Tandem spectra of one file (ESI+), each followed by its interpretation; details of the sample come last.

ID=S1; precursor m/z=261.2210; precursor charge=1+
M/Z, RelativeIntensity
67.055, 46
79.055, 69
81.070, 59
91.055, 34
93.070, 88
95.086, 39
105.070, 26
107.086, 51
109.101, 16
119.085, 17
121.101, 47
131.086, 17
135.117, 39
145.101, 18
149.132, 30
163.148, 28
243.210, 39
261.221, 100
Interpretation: Ion formula C18H29O+; adduct and structure open. (p = 1.00). Collision energy 27.5.
Annotated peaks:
261.221 = precursor
243.210 = C18H27+ (loss of H2O)
163.148 = C12H19+ (loss of C6H10O)
149.132 = C11H17+
145.101 = C11H13+
135.117 = C10H15+
131.086 = C10H11+
121.101 = C9H13+
119.085 = C9H11+
109.101 = C8H13+
107.086 = C8H11+
105.070 = C8H9+
95.086 = C7H11+
93.070 = C7H9+
91.055 = C7H7+
81.070 = C6H9+
79.055 = C6H7+
67.055 = C5H7+

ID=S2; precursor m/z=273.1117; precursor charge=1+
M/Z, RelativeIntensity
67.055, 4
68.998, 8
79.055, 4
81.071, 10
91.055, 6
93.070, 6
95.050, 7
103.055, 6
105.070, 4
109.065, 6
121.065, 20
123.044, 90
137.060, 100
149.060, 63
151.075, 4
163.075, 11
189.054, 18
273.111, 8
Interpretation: Ion formula C16H17O4+; adduct and structure open. Class: Isoflavonoids. (p = 1.00). Collision energy 27.5.
Annotated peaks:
273.111 = precursor
189.054 = C11H9O3+ (loss of C5H8O)
163.075 = C10H11O2+
151.075 = C9H11O2+
149.060 = C9H9O2+
137.060 = C8H9O2+
123.044 = C7H7O2+
121.065 = C8H9O+
109.065 = C7H9O+
103.055 = C8H7+
95.050 = C6H7O+
93.070 = C7H9+
91.055 = C7H7+
81.071 = C6H9+
68.998 = C3HO2+

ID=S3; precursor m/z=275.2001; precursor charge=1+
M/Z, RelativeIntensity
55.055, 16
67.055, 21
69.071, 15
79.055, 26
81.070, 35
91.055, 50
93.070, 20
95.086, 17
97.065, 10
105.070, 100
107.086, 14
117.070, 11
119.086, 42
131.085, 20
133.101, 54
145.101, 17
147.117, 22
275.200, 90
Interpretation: Ion formula C18H27O2+; adduct and structure open. Class: Fatty Acyls. (p = 1.00). Collision energy 27.5.
Annotated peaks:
275.200 = precursor
147.117 = C11H15+
145.101 = C11H13+
133.101 = C10H13+
131.085 = C10H11+
119.086 = C9H11+
117.070 = C9H9+
107.086 = C8H11+
105.070 = C8H9+
97.065 = C6H9O+
95.086 = C7H11+
93.070 = C7H9+
91.055 = C7H7+
81.070 = C6H9+
79.055 = C6H7+
69.071 = C5H9+
67.055 = C5H7+
55.055 = C4H7+

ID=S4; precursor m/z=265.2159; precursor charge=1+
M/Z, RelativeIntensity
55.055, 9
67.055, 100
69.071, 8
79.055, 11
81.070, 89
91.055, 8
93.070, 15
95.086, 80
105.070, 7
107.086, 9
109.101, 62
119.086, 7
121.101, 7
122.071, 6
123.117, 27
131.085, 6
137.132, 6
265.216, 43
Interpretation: Ion formula C17H29O2+; adduct and structure open. Class: Fatty Acyls. (p = 1.00). Collision energy 27.5.
Annotated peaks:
265.216 = precursor
137.132 = C10H17+
131.085 = C10H11+
123.117 = C9H15+
121.101 = C9H13+
119.086 = C9H11+
109.101 = C8H13+
107.086 = C8H11+
105.070 = C8H9+
95.086 = C7H11+
93.070 = C7H9+
91.055 = C7H7+
81.070 = C6H9+
79.055 = C6H7+
69.071 = C5H9+
67.055 = C5H7+
55.055 = C4H7+

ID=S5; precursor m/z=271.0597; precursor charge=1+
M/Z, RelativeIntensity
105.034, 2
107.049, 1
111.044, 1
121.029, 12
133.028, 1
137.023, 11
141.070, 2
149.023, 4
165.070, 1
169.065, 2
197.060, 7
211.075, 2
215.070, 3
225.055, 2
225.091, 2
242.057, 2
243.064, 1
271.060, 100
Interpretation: Ion formula C15H11O5+; adduct and structure open. (p = 1.00). Collision energy 27.5.
Annotated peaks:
271.060 = precursor
242.057 = C14H10O4+•
225.055 = C14H9O3+ (loss of CH2O2)
215.070 = C13H11O3+ (loss of C2O2)
197.060 = C13H9O2+ (loss of C2H2O3)
169.065 = C12H9O+
165.070 = C13H9+
149.023 = C8H5O3+
141.070 = C11H9+
137.023 = C7H5O3+
133.028 = C8H5O2+
121.029 = C7H5O2+
107.049 = C7H7O+
105.034 = C7H5O+

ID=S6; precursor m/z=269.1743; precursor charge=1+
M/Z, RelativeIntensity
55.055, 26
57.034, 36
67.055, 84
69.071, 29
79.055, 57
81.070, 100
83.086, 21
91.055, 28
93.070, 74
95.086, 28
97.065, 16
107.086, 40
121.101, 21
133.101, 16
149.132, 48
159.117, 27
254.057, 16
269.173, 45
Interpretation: Ion formula C15H25O4+; adduct and structure open. (p = 1.00). Collision energy 27.5.
Annotated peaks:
269.173 = precursor
159.117 = C12H15+
149.132 = C11H17+
133.101 = C10H13+
121.101 = C9H13+
107.086 = C8H11+
97.065 = C6H9O+
95.086 = C7H11+
93.070 = C7H9+
91.055 = C7H7+
83.086 = C6H11+
81.070 = C6H9+
79.055 = C6H7+
69.071 = C5H9+
67.055 = C5H7+
57.034 = C3H5O+
55.055 = C4H7+

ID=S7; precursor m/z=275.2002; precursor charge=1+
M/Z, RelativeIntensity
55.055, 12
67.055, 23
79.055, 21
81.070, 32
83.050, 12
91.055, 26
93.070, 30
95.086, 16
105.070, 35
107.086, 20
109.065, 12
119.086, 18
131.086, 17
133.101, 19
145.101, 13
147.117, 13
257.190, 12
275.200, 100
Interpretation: Ion formula C18H27O2+; adduct and structure open. Class: Fatty Acyls. (p = 1.00). Collision energy 27.5.
Annotated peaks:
275.200 = precursor
257.190 = C18H25O+ (loss of H2O)
147.117 = C11H15+
145.101 = C11H13+
133.101 = C10H13+
131.086 = C10H11+
119.086 = C9H11+
109.065 = C7H9O+
107.086 = C8H11+
105.070 = C8H9+
95.086 = C7H11+
93.070 = C7H9+
91.055 = C7H7+
83.050 = C5H7O+
81.070 = C6H9+
79.055 = C6H7+
67.055 = C5H7+
55.055 = C4H7+

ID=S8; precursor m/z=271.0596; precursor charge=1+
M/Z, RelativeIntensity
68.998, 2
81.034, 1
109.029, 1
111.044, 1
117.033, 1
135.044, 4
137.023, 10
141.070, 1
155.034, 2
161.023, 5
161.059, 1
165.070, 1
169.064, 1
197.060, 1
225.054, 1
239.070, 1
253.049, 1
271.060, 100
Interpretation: Ion formula C15H11O5+; adduct and structure open. (p = 1.00). Collision energy 27.5.
Annotated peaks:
271.060 = precursor
253.049 = C15H9O4+ (loss of H2O)
225.054 = C14H9O3+ (loss of CH2O2)
197.060 = C13H9O2+ (loss of C2H2O3)
169.064 = C12H9O+
165.070 = C13H9+
161.023 = C9H5O3+
155.034 = C7H7O4+
141.070 = C11H9+
137.023 = C7H5O3+
135.044 = C8H7O2+
117.033 = C8H5O+
109.029 = C6H5O2+
81.034 = C5H5O+
68.998 = C3HO2+

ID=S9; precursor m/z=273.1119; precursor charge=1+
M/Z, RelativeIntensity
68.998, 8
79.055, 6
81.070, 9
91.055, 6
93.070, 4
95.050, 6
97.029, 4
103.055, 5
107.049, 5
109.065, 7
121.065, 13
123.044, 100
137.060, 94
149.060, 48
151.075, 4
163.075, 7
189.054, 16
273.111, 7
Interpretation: Ion formula C16H17O4+; adduct and structure open. Class: Isoflavonoids. (p = 1.00). Collision energy 27.5.
Annotated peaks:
273.111 = precursor
189.054 = C11H9O3+ (loss of C5H8O)
163.075 = C10H11O2+
149.060 = C9H9O2+
137.060 = C8H9O2+
123.044 = C7H7O2+
121.065 = C8H9O+
109.065 = C7H9O+
107.049 = C7H7O+
103.055 = C8H7+
95.050 = C6H7O+
91.055 = C7H7+
81.070 = C6H9+
79.055 = C6H7+
68.998 = C3HO2+

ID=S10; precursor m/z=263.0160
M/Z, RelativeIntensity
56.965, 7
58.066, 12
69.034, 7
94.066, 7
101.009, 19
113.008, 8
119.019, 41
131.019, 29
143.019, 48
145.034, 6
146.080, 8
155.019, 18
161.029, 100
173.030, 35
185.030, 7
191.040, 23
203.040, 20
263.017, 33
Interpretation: No annotation. Collision energy 27.5.

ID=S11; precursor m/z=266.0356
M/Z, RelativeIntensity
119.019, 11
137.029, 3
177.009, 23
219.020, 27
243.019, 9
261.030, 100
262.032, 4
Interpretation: Not annotated. Collision energy 27.5.

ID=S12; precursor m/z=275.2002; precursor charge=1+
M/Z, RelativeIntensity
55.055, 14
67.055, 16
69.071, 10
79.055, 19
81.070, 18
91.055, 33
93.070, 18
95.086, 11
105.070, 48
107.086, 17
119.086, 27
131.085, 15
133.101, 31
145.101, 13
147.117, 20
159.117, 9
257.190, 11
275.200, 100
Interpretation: Ion formula C18H27O2+; adduct and structure open. (p = 1.00). Collision energy 27.5.
Annotated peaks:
275.200 = precursor
257.190 = C18H25O+ (loss of H2O)
159.117 = C12H15+
147.117 = C11H15+
145.101 = C11H13+
133.101 = C10H13+
131.085 = C10H11+
119.086 = C9H11+
107.086 = C8H11+
105.070 = C8H9+
95.086 = C7H11+
93.070 = C7H9+
91.055 = C7H7+
81.070 = C6H9+
79.055 = C6H7+
69.071 = C5H9+
67.055 = C5H7+
55.055 = C4H7+

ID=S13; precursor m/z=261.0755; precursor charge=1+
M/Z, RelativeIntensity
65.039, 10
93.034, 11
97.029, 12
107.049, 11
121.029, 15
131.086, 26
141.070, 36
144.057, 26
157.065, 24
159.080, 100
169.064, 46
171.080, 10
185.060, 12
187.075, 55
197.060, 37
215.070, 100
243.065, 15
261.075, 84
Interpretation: Ion formula C14H13O5+; adduct and structure open. (p = 0.99). Collision energy 27.5.
Annotated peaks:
261.075 = precursor
243.065 = C14H11O4+ (loss of H2O)
215.070 = C13H11O3+ (loss of CH2O2)
197.060 = C13H9O2+ (loss of CH2O2 + H2O)
187.075 = C12H11O2+ (loss of C2H2O3)
185.060 = C12H9O2+ (loss of C2H4O3)
171.080 = C12H11O+ (loss of C2H2O4)
169.064 = C12H9O+ (loss of C2H4O4)
159.080 = C11H11O+
157.065 = C11H9O+
144.057 = C10H8O+•
141.070 = C11H9+
131.086 = C10H11+
121.029 = C7H5O2+
107.049 = C7H7O+
97.029 = C5H5O2+
93.034 = C6H5O+
65.039 = C5H5+

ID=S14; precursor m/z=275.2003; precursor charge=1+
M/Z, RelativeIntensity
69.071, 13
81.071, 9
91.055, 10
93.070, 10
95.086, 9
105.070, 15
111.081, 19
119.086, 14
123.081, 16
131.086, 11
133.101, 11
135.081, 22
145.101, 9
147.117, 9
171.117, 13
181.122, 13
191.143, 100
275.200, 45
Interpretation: Ion formula C18H27O2+; adduct and structure open. (p = 1.00). Collision energy 27.5.
Annotated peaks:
275.200 = precursor
191.143 = C13H19O+ (loss of C5H8O)
181.122 = C11H17O2+ (loss of C7H10)
171.117 = C13H15+
147.117 = C11H15+
145.101 = C11H13+
135.081 = C9H11O+
133.101 = C10H13+
131.086 = C10H11+
123.081 = C8H11O+
119.086 = C9H11+
111.081 = C7H11O+
105.070 = C8H9+
95.086 = C7H11+
93.070 = C7H9+
91.055 = C7H7+
81.071 = C6H9+
69.071 = C5H9+
Possible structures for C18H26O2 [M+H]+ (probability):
CC(=O)C=CC=C(C)C=CC12OC1(C)CCCC2(C)C: 36%
CC(=O)CCC=C(C)C=CC1=C(C)C(=O)CCC1(C)C: 17%
CC(=O)CCC=C(C)C=CC1C(C)=CC(=O)CC1(C)C: 4%
CC(=O)C=CC1(C)C(C)CCC2(C)C(C)=CC(=O)CC21: 4%
something else: 39%

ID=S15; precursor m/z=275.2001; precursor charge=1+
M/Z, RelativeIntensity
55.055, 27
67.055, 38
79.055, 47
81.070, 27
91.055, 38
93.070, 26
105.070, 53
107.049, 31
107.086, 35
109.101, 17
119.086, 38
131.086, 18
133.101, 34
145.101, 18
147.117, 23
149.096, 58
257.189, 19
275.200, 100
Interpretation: Ion formula C18H27O2+; adduct and structure open. (p = 1.00). Collision energy 27.5.
Annotated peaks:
275.200 = precursor
257.189 = C18H25O+ (loss of H2O)
149.096 = C10H13O+
147.117 = C11H15+
145.101 = C11H13+
133.101 = C10H13+
131.086 = C10H11+
119.086 = C9H11+
109.101 = C8H13+
107.086 = C8H11+
107.049 = C7H7O+
105.070 = C8H9+
93.070 = C7H9+
91.055 = C7H7+
81.070 = C6H9+
79.055 = C6H7+
67.055 = C5H7+
55.055 = C4H7+

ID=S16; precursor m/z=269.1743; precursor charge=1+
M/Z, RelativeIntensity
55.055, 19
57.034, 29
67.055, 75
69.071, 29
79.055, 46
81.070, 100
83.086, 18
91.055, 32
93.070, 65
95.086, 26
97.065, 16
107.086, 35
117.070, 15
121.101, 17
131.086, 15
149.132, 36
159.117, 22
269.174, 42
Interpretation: Ion formula C15H25O4+; adduct and structure open. (p = 1.00). Collision energy 27.5.
Annotated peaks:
269.174 = precursor
159.117 = C12H15+
149.132 = C11H17+
131.086 = C10H11+
121.101 = C9H13+
117.070 = C9H9+
107.086 = C8H11+
97.065 = C6H9O+
95.086 = C7H11+
93.070 = C7H9+
91.055 = C7H7+
83.086 = C6H11+
81.070 = C6H9+
79.055 = C6H7+
69.071 = C5H9+
67.055 = C5H7+
57.034 = C3H5O+
55.055 = C4H7+

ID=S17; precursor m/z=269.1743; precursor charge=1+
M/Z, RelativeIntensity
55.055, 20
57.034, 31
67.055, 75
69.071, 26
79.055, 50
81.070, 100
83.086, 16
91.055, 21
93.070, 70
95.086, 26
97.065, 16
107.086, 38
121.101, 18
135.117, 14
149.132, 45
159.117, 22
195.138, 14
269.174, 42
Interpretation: Ion formula C15H25O4+; adduct and structure open. (p = 1.00). Collision energy 27.5.
Annotated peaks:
269.174 = precursor
195.138 = C12H19O2+ (loss of C3H6O2)
159.117 = C12H15+
149.132 = C11H17+
135.117 = C10H15+
121.101 = C9H13+
107.086 = C8H11+
97.065 = C6H9O+
95.086 = C7H11+
93.070 = C7H9+
91.055 = C7H7+
83.086 = C6H11+
81.070 = C6H9+
79.055 = C6H7+
69.071 = C5H9+
67.055 = C5H7+
57.034 = C3H5O+
55.055 = C4H7+

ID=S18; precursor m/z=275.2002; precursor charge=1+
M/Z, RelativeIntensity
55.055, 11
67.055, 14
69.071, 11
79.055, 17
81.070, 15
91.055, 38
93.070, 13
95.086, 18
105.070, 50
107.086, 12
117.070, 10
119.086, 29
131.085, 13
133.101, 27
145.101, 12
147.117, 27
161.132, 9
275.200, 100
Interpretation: Ion formula C18H27O2+; adduct and structure open. Class: Fatty Acyls. (p = 1.00). Collision energy 27.5.
Annotated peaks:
275.200 = precursor
161.132 = C12H17+
147.117 = C11H15+
145.101 = C11H13+
133.101 = C10H13+
131.085 = C10H11+
119.086 = C9H11+
117.070 = C9H9+
107.086 = C8H11+
105.070 = C8H9+
95.086 = C7H11+
93.070 = C7H9+
91.055 = C7H7+
81.070 = C6H9+
79.055 = C6H7+
69.071 = C5H9+
67.055 = C5H7+
55.055 = C4H7+

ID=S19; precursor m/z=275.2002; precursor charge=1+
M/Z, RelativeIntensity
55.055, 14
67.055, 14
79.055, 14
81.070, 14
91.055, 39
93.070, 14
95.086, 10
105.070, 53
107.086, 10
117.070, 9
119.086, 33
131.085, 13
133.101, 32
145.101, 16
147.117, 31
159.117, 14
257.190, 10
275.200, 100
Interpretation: Ion formula C18H27O2+; adduct and structure open. (p = 1.00). Collision energy 27.5.
Annotated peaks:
275.200 = precursor
257.190 = C18H25O+ (loss of H2O)
159.117 = C12H15+
147.117 = C11H15+
145.101 = C11H13+
133.101 = C10H13+
131.085 = C10H11+
119.086 = C9H11+
117.070 = C9H9+
107.086 = C8H11+
105.070 = C8H9+
95.086 = C7H11+
93.070 = C7H9+
91.055 = C7H7+
81.070 = C6H9+
79.055 = C6H7+
67.055 = C5H7+
55.055 = C4H7+

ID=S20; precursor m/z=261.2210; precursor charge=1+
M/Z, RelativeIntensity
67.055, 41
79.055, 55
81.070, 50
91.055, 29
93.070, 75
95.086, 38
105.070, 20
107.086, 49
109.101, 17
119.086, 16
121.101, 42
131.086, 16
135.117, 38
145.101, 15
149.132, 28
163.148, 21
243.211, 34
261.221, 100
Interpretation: Ion formula C18H29O+; adduct and structure open. (p = 1.00). Collision energy 27.5.
Annotated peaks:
261.221 = precursor
243.211 = C18H27+ (loss of H2O)
163.148 = C12H19+ (loss of C6H10O)
149.132 = C11H17+
145.101 = C11H13+
135.117 = C10H15+
131.086 = C10H11+
121.101 = C9H13+
119.086 = C9H11+
109.101 = C8H13+
107.086 = C8H11+
105.070 = C8H9+
95.086 = C7H11+
93.070 = C7H9+
91.055 = C7H7+
81.070 = C6H9+
79.055 = C6H7+
67.055 = C5H7+

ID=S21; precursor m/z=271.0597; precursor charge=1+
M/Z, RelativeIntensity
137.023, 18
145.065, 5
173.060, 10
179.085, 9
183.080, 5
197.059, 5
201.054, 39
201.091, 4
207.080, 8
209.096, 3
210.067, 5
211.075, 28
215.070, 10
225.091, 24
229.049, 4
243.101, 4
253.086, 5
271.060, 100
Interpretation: Ion formula C15H11O5+; adduct and structure open. (p = 1.00). Collision energy 27.5.
Annotated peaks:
271.060 = precursor
229.049 = C13H9O4+ (loss of C2H2O)
215.070 = C13H11O3+ (loss of C2O2)
210.067 = C14H10O2+•
201.054 = C12H9O3+ (loss of C3H2O2)
197.059 = C13H9O2+ (loss of C2H2O3)
183.080 = C13H11O+ (loss of C2O4)
173.060 = C11H9O2+ (loss of C4H2O3)
137.023 = C7H5O3+

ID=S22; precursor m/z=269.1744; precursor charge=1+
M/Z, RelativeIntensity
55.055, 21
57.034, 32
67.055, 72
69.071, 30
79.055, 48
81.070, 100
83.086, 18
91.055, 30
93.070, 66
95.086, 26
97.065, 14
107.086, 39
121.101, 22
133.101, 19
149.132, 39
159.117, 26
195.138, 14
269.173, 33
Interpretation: Ion formula C15H25O4+; adduct and structure open. (p = 1.00). Collision energy 27.5.
Annotated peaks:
269.173 = precursor
195.138 = C12H19O2+ (loss of C3H6O2)
159.117 = C12H15+
149.132 = C11H17+
133.101 = C10H13+
121.101 = C9H13+
107.086 = C8H11+
97.065 = C6H9O+
95.086 = C7H11+
93.070 = C7H9+
91.055 = C7H7+
83.086 = C6H11+
81.070 = C6H9+
79.055 = C6H7+
69.071 = C5H9+
67.055 = C5H7+
57.034 = C3H5O+
55.055 = C4H7+

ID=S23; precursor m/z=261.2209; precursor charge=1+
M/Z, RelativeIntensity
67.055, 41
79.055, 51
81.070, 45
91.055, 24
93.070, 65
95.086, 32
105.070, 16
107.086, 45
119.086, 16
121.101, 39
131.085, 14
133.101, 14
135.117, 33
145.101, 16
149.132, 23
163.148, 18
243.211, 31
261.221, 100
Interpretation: Ion formula C18H29O+; adduct and structure open. (p = 1.00). Collision energy 27.5.
Annotated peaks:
261.221 = precursor
243.211 = C18H27+ (loss of H2O)
163.148 = C12H19+ (loss of C6H10O)
149.132 = C11H17+
145.101 = C11H13+
135.117 = C10H15+
133.101 = C10H13+
131.085 = C10H11+
121.101 = C9H13+
119.086 = C9H11+
107.086 = C8H11+
105.070 = C8H9+
95.086 = C7H11+
93.070 = C7H9+
91.055 = C7H7+
81.070 = C6H9+
79.055 = C6H7+
67.055 = C5H7+

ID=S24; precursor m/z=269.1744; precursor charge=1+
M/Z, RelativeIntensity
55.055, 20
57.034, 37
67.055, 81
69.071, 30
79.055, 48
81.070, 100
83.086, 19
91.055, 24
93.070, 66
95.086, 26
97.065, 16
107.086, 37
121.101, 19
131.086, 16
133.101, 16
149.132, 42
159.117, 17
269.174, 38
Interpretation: Ion formula C15H25O4+; adduct and structure open. (p = 1.00). Collision energy 27.5.
Annotated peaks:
269.174 = precursor
159.117 = C12H15+
149.132 = C11H17+
133.101 = C10H13+
131.086 = C10H11+
121.101 = C9H13+
107.086 = C8H11+
97.065 = C6H9O+
95.086 = C7H11+
93.070 = C7H9+
91.055 = C7H7+
83.086 = C6H11+
81.070 = C6H9+
79.055 = C6H7+
69.071 = C5H9+
67.055 = C5H7+
57.034 = C3H5O+
55.055 = C4H7+

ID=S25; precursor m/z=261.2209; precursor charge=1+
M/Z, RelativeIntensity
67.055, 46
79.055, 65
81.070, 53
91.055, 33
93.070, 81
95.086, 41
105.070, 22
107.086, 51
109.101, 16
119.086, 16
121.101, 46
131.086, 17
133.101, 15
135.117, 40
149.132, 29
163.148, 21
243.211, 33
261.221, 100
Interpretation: Ion formula C18H29O+; adduct and structure open. (p = 1.00). Collision energy 27.5.
Annotated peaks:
261.221 = precursor
243.211 = C18H27+ (loss of H2O)
163.148 = C12H19+ (loss of C6H10O)
149.132 = C11H17+
135.117 = C10H15+
133.101 = C10H13+
131.086 = C10H11+
121.101 = C9H13+
119.086 = C9H11+
109.101 = C8H13+
107.086 = C8H11+
105.070 = C8H9+
95.086 = C7H11+
93.070 = C7H9+
91.055 = C7H7+
81.070 = C6H9+
79.055 = C6H7+
67.055 = C5H7+

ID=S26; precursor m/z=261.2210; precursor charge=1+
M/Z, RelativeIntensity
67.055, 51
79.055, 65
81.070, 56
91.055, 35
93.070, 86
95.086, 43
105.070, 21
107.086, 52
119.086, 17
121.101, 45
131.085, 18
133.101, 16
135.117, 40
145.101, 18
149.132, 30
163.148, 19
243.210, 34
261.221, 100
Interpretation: Ion formula C18H29O+; adduct and structure open. (p = 1.00). Collision energy 27.5.
Annotated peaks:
261.221 = precursor
243.210 = C18H27+ (loss of H2O)
163.148 = C12H19+ (loss of C6H10O)
149.132 = C11H17+
145.101 = C11H13+
135.117 = C10H15+
133.101 = C10H13+
131.085 = C10H11+
121.101 = C9H13+
119.086 = C9H11+
107.086 = C8H11+
105.070 = C8H9+
95.086 = C7H11+
93.070 = C7H9+
91.055 = C7H7+
81.070 = C6H9+
79.055 = C6H7+
67.055 = C5H7+

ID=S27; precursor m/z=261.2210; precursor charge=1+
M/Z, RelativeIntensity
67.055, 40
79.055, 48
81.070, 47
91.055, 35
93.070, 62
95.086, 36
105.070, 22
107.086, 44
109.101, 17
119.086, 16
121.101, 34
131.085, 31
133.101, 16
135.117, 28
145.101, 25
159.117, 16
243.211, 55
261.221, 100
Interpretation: Ion formula C18H29O+; adduct and structure open. (p = 1.00). Collision energy 27.5.
Annotated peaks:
261.221 = precursor
243.211 = C18H27+ (loss of H2O)
159.117 = C12H15+
145.101 = C11H13+
135.117 = C10H15+
133.101 = C10H13+
131.085 = C10H11+
121.101 = C9H13+
119.086 = C9H11+
109.101 = C8H13+
107.086 = C8H11+
105.070 = C8H9+
95.086 = C7H11+
93.070 = C7H9+
91.055 = C7H7+
81.070 = C6H9+
79.055 = C6H7+
67.055 = C5H7+

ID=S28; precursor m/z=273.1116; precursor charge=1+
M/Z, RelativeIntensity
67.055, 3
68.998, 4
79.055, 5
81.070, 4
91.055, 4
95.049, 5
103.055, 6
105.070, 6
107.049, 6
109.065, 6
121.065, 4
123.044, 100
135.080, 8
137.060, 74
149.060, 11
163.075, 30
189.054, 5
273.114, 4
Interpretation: Ion formula C16H17O4+; adduct and structure open. Class: Isoflavonoids. (p = 1.00). Collision energy 27.5.
Annotated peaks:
273.114 = precursor
189.054 = C11H9O3+ (loss of C5H8O)
163.075 = C10H11O2+
149.060 = C9H9O2+
137.060 = C8H9O2+
135.080 = C9H11O+
123.044 = C7H7O2+
121.065 = C8H9O+
109.065 = C7H9O+
107.049 = C7H7O+
105.070 = C8H9+
103.055 = C8H7+
95.049 = C6H7O+
81.070 = C6H9+
79.055 = C6H7+

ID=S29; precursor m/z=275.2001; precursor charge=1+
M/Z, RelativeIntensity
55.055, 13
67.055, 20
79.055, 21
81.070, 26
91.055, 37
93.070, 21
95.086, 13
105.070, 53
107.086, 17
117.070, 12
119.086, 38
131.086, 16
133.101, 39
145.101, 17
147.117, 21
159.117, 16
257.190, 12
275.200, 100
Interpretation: Ion formula C18H27O2+; adduct and structure open. Class: Fatty Acyls. (p = 1.00). Collision energy 27.5.
Annotated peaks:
275.200 = precursor
257.190 = C18H25O+ (loss of H2O)
159.117 = C12H15+
147.117 = C11H15+
145.101 = C11H13+
133.101 = C10H13+
131.086 = C10H11+
119.086 = C9H11+
117.070 = C9H9+
107.086 = C8H11+
105.070 = C8H9+
95.086 = C7H11+
93.070 = C7H9+
91.055 = C7H7+
81.070 = C6H9+
79.055 = C6H7+
67.055 = C5H7+
55.055 = C4H7+
